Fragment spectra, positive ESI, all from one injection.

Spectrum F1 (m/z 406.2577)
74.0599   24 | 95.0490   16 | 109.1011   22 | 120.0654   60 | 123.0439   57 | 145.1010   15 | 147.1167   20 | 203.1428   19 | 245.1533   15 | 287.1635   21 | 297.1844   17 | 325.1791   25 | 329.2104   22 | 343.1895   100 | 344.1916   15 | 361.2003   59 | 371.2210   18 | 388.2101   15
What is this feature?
Composition C23H36NO5+; not identified further. Class: Prenol lipids. RT = 318 s

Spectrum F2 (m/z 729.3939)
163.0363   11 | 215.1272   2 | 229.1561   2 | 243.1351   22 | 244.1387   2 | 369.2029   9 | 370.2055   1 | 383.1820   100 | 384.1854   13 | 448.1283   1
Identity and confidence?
Unassigned. RT = 320 s

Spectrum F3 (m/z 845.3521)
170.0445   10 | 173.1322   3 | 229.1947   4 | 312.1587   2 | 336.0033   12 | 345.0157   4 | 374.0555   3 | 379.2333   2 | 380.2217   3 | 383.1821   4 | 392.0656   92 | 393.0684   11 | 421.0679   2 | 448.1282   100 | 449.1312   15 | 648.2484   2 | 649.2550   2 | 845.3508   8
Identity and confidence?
Not annotated. RT = 321 s

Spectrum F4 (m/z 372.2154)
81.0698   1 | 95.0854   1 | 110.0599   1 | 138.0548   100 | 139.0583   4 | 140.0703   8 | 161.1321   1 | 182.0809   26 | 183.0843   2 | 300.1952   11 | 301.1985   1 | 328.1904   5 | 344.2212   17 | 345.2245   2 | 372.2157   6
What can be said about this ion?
Fragments: 344.2212 C21H30NO3+, 328.1904 C20H26NO3+, 300.1952 C19H26NO2+, 182.0809 C9H12NO3+, 140.0703 C7H10NO2+, 138.0548 C7H8NO2+. Composition C22H30NO4+; not identified further. RT = 321 s

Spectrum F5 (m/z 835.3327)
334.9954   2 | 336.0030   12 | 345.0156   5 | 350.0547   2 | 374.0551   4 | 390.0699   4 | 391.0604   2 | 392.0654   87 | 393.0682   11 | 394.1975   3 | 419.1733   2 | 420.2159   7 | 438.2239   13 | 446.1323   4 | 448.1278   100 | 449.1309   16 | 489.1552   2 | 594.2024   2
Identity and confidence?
Unassigned. RT = 321 s

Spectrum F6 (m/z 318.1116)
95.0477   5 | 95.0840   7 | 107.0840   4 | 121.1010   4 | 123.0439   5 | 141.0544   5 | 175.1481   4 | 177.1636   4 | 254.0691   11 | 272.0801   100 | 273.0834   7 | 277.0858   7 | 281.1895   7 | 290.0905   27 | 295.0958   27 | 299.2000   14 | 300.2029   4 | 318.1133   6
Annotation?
Unknown. RT = 321 s

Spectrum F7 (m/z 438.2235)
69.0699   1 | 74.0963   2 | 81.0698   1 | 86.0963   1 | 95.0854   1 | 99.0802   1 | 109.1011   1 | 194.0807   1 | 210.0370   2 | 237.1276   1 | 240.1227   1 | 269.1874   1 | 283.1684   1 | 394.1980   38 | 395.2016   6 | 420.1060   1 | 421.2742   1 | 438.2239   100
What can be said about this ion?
Fragments: 394.1980 C22H29NNaO4+, 210.0370 C7H9NNaO5+. Likely formula C24H33NO5 ([M+Na]+, ion C24H33NNaO5+). RT = 322 s

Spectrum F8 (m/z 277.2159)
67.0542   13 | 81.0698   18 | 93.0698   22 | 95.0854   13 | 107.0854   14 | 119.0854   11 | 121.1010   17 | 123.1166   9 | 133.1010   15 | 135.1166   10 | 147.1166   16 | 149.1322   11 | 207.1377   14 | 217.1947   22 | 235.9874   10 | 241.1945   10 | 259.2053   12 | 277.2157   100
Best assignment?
Assigned ions: 217.1947 C16H25+, 121.1010 C9H13+, 93.0698 C7H9+, 81.0698 C6H9+. The ion is best explained as C18H29O2+. RT = 323 s

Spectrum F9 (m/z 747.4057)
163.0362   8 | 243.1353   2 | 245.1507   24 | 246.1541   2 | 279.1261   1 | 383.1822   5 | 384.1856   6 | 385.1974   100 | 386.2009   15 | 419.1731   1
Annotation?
Fragment formulas: 385.1974 C21H30NaO5+, 383.1822 C21H28NaO5+, 245.1507 C14H22NaO2+, 163.0362 C7H8NaO3+. Composition C42H60NaO10+; not identified further. Class: Naphthopyrans. RT = 323 s

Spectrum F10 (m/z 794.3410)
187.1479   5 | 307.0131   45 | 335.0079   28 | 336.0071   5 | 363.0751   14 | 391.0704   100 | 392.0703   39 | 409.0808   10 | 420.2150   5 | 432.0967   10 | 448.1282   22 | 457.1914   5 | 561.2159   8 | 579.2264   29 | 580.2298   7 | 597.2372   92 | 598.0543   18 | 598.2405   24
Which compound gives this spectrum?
No confident match or formula. RT = 324 s

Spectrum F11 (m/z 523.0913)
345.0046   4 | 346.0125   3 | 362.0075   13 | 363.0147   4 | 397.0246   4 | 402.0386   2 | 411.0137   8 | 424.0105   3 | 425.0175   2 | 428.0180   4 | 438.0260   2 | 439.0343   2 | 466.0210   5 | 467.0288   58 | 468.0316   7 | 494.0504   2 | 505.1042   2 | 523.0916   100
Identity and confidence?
Unassigned. RT = 324 s

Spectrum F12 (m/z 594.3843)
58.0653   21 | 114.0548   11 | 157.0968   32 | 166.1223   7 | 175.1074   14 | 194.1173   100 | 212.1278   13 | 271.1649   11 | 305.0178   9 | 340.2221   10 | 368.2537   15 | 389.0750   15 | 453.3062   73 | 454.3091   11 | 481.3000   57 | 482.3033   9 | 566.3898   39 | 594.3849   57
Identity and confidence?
Peaks explained: 566.3898 C29H52N5O6+, 481.3000 C24H41N4O6+, 453.3062 C23H41N4O5+, 194.1173 C11H16NO2+. Likely formula C30H51N5O7 ([M+H]+, ion C30H52N5O7+). Class: Peptidomimetics. RT = 326 s.
Possible structures for C30H51N5O7 [M+H]+ (probability): 0.11 Destruxin B, CCC(C)C1N=C(O)C2CCCN2C(=O)C(CC(C)C)OC(=O)CCN=C(O)C(C)N(C)C(=O)C(C(C)C)N(C)C1=O | 0.04 Bursaphelocide-B, CCC(C)C1N=C(O)C2CCCN2C(=O)C(C(C)CC)OC(=O)CCN=C(O)C(C)N(C)C(=O)C(C(C)C)N(C)C1=O | 0.85 none of these

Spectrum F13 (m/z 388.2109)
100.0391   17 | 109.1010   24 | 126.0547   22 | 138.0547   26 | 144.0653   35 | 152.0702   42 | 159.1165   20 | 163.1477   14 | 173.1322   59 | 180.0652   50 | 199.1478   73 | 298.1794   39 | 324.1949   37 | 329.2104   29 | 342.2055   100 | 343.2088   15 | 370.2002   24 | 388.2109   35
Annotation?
Fragments: 342.2055 C21H28NO3+, 298.1794 C19H24NO2+, 199.1478 C15H19+, 180.0652 C9H10NO3+, 173.1322 C13H17+, 152.0702 C8H10NO2+. Composition C22H30NO5+; not identified further. RT = 328 s

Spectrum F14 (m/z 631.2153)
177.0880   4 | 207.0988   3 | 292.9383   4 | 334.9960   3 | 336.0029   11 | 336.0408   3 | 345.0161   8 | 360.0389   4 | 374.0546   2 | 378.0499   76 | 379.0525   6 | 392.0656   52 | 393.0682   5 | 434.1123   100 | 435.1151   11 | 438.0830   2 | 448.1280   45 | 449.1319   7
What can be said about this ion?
Unassigned. RT = 329 s

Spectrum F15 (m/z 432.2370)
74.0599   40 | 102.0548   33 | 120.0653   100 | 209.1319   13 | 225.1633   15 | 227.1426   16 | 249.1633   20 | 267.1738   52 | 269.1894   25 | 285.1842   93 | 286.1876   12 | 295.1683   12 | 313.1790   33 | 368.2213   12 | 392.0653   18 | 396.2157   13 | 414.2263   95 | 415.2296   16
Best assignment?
Peaks explained: 414.2263 C24H32NO5+, 285.1842 C19H25O2+, 267.1738 C19H23O+, 120.0653 C4H10NO3+. Likely formula C24H33NO6 ([M+H]+, ion C24H34NO6+). RT = 329 s

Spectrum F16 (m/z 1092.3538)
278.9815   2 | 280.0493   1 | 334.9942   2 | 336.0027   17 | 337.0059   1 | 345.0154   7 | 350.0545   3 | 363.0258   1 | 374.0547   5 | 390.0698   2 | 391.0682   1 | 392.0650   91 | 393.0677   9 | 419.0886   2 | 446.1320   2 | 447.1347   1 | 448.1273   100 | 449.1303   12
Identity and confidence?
Unknown. RT = 329 s

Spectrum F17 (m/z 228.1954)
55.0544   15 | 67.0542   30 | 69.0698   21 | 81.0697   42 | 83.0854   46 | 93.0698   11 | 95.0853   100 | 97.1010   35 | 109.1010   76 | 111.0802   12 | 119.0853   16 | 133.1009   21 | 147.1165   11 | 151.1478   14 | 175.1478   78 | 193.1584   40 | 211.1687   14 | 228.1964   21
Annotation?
Assigned ions: 193.1584 C13H21O+, 175.1478 C13H19+, 109.1010 C8H13+, 95.0853 C7H11+, 83.0854 C6H11+, 81.0697 C6H9+. Composition C13H26NO2+; not identified further. Class: Fatty Acyls. RT = 329 s

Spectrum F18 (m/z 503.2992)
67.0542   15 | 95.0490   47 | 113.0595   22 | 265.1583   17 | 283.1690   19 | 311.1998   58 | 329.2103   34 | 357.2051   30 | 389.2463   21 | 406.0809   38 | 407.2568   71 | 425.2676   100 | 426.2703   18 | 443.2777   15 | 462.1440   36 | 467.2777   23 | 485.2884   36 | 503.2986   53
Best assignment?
Assigned ions: 425.2676 C27H37O4+, 407.2568 C27H35O3+. Composition C29H43O7+; not identified further. RT = 329 s

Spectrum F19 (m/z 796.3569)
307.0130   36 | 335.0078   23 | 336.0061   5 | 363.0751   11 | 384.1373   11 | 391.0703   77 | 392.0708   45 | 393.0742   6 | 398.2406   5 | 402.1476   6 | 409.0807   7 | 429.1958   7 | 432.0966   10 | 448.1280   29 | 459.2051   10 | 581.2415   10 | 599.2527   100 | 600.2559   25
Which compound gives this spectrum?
Unknown. RT = 331 s

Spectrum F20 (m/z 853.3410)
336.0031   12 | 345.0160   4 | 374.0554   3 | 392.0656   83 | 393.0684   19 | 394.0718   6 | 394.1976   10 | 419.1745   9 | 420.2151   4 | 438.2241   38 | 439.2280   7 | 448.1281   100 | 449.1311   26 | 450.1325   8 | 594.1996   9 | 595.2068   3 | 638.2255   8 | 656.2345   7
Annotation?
No annotation. RT = 331 s

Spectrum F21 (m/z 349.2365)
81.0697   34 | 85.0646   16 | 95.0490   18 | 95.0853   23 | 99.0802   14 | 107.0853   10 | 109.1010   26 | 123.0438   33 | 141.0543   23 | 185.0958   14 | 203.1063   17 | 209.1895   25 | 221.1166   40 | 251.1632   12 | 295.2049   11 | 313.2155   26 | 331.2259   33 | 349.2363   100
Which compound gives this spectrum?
Fragments: 331.2259 C21H31O3+, 313.2155 C21H29O2+, 221.1166 C13H17O3+, 123.0438 C7H7O2+, 109.1010 C8H13+, 81.0697 C6H9+. Composition C21H33O4+; not identified further. Class: Prenol lipids. RT = 331 s

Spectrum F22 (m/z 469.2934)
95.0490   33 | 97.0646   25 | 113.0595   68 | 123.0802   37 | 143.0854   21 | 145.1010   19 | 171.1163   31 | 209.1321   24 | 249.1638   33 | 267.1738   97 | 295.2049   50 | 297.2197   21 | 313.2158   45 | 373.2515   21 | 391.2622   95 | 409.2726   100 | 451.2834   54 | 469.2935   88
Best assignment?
Assigned ions: 451.2834 C29H39O4+, 409.2726 C27H37O3+, 391.2622 C27H35O2+, 295.2049 C21H27O+, 267.1738 C19H23O+, 113.0595 C6H9O2+. Composition C29H41O5+; not identified further. Class: Steroids and steroid derivatives. RT = 333 s

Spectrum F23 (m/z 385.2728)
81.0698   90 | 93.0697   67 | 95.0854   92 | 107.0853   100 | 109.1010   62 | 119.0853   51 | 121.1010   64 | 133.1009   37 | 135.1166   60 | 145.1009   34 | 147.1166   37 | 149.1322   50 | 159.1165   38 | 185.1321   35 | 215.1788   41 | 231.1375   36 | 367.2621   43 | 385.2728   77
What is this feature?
Fragment formulas: 107.0853 C8H11+, 95.0854 C7H11+, 81.0698 C6H9+. Composition C25H37O3+; not identified further. Class: Prenol lipids. RT = 333 s

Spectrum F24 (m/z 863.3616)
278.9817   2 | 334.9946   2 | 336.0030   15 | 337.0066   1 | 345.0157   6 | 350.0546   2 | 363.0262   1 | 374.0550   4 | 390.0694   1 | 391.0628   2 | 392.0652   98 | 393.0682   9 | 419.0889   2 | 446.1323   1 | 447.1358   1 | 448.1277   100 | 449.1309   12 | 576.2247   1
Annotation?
Unknown. RT = 333 s

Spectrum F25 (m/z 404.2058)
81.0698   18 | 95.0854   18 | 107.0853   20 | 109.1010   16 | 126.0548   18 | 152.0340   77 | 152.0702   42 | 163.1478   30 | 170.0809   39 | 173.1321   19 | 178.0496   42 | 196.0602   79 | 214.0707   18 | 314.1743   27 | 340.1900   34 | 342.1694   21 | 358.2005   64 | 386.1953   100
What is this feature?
Fragment formulas: 386.1953 C22H28NO5+, 358.2005 C21H28NO4+, 196.0602 C9H10NO4+, 152.0340 C7H6NO3+. Composition C22H30NO6+; not identified further. RT = 334 s

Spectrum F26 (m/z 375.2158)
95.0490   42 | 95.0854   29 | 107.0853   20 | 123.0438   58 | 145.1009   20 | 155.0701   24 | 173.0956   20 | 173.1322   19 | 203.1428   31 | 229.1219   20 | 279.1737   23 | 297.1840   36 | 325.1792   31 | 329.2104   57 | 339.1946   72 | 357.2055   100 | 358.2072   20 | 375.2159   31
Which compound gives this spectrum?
Peaks explained: 357.2055 C22H29O4+, 339.1946 C22H27O3+, 329.2104 C21H29O3+, 123.0438 C7H7O2+. Composition C22H31O5+; not identified further. Class: Prenol lipids. RT = 334 s

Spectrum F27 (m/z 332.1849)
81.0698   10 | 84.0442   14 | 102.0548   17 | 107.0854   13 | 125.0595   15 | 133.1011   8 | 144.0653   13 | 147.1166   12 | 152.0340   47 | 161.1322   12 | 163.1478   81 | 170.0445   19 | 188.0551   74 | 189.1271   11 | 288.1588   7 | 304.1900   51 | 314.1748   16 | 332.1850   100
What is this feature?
Fragment formulas: 314.1748 C19H24NO3+, 304.1900 C18H26NO3+, 170.0445 C7H8NO4+, 163.1478 C12H19+, 152.0340 C7H6NO3+, 102.0548 C4H8NO2+. Composition C19H26NO4+; not identified further. RT = 335 s

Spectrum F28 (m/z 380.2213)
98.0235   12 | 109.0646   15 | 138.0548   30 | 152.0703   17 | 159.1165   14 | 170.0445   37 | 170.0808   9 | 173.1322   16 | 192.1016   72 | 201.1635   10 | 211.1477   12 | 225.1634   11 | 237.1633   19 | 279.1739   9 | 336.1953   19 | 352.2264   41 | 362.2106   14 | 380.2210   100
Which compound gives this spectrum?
Peaks explained: 352.2264 C23H30NO2+, 336.1953 C22H26NO2+, 192.1016 C11H14NO2+, 138.0548 C7H8NO2+. Composition C24H30NO3+; not identified further. RT = 336 s

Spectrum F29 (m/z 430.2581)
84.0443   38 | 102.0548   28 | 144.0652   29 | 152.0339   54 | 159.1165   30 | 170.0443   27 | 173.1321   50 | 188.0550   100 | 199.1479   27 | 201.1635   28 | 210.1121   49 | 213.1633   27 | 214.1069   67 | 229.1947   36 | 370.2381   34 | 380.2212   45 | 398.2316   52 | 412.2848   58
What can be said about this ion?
Fragment formulas: 398.2316 C24H32NO4+, 214.1069 C10H16NO4+, 210.1121 C11H16NO3+, 188.0550 C7H10NO5+, 173.1321 C13H17+, 152.0339 C7H6NO3+. Likely formula C25H35NO5 ([M+H]+, ion C25H36NO5+). RT = 336 s

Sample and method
Species: Alternaria
Acquired on: Q Exactive
Preparation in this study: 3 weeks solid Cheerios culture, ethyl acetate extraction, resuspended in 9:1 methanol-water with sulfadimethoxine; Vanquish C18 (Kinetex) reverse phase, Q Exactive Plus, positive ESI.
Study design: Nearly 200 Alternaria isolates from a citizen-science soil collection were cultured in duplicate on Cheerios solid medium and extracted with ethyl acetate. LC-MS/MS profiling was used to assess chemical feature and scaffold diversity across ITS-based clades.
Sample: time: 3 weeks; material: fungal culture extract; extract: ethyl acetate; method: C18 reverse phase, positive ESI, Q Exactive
Dataset: Chemical and Genetic Fungal Diversity
MassIVE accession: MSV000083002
